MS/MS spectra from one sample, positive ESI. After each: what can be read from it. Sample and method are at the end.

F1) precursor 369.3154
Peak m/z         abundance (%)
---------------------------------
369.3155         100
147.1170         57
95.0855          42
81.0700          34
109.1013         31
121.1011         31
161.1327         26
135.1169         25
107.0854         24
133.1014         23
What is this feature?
Ion formula C26H41O+; adduct and structure open. RT = 271 s.
Peak formulas, by exact mass: 81.0700 C6H9+; 95.0855 C7H11+; 107.0854 C8H11+; 109.1013 C8H13+; 121.1011 C9H13+; 133.1014 C10H13+; 135.1169 C10H15+; 147.1170 C11H15+; 161.1327 C12H17+; 369.3155 C26H41O+ precursor

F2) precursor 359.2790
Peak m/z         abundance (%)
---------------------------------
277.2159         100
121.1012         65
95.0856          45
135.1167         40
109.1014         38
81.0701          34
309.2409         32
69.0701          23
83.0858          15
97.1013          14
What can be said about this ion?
Ion C20H39O5+, likely [M+H]+ of C20H38O5; structure open. RT = 282 s.
Peak formulas, by exact mass: 69.0701 C5H9+; 81.0701 C6H9+; 83.0858 C6H11+; 95.0856 C7H11+; 97.1013 C7H13+; 109.1014 C8H13+; 121.1012 C9H13+; 135.1167 C10H15+; 277.2159 C18H29O2+; 309.2409 C19H33O3+

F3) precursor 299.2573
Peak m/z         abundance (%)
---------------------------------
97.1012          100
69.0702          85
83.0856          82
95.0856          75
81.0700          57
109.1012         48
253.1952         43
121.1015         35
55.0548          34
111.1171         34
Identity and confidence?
Level 3: related to FA 18:2, with +H2O (+18.0106 Da). 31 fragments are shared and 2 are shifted. That gives C18H35O3+. Probably water added: a hydrated form, or a less dehydrated ion of the same compound; the site is not known. The scaffold is a hypothesis. RT = 269 s.
Peak formulas, by exact mass: 69.0702 C5H9+; 81.0700 C6H9+; 83.0856 C6H11+; 95.0856 C7H11+; 97.1012 C7H13+; 109.1012 C8H13+; 111.1171 C8H15+; 121.1015 C9H13+

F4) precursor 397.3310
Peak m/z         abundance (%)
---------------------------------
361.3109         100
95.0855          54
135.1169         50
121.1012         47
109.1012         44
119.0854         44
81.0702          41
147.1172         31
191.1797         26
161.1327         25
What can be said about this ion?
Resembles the [M+H]+ spectrum of 11-deoxy Prostaglandin F1-beta (CCCCCC(O)C=CC1CCC(O)C1CCCCCCC(=O)O, m/z 341.2686); the precursor differs by +C4H8. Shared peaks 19, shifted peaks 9. Ion C24H45O4+, neutral C24H44O4. The link is tentative. RT = 280 s.
Peak formulas, by exact mass: 81.0702 C6H9+; 95.0855 C7H11+; 109.1012 C8H13+; 119.0854 C9H11+; 121.1012 C9H13+; 135.1169 C10H15+; 147.1172 C11H15+; 161.1327 C12H17+; 191.1797 C14H23+; 361.3109 C24H41O2+

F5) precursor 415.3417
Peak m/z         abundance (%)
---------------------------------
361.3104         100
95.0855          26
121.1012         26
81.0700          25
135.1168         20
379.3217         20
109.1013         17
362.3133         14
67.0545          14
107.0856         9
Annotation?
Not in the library, but it fragments like 13,14-dihydro Prostaglandin F1-alpha (CCCCCC(O)CCC1C(O)CC(O)C1CCCCCCC(=O)O) offset by +56.0626 = +C4H8. 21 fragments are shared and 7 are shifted. Formula C24H46O5, [M+H]+. The scaffold is a hypothesis. RT = 279 s.
Peak formulas, by exact mass: 67.0545 C5H7+; 81.0700 C6H9+; 95.0855 C7H11+; 107.0856 C8H11+; 109.1013 C8H13+; 121.1012 C9H13+; 135.1168 C10H15+; 361.3104 C24H41O2+; 379.3217 C24H43O3+

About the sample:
Source given for the study: environmental samples
Instrument: Q Exactive
Study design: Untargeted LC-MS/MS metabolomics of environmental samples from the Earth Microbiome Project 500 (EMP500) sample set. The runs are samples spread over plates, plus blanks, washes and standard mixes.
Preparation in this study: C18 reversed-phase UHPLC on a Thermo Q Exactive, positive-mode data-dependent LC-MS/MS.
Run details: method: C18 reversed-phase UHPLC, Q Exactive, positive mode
Study: EMP 500 Metabolomics
Accession: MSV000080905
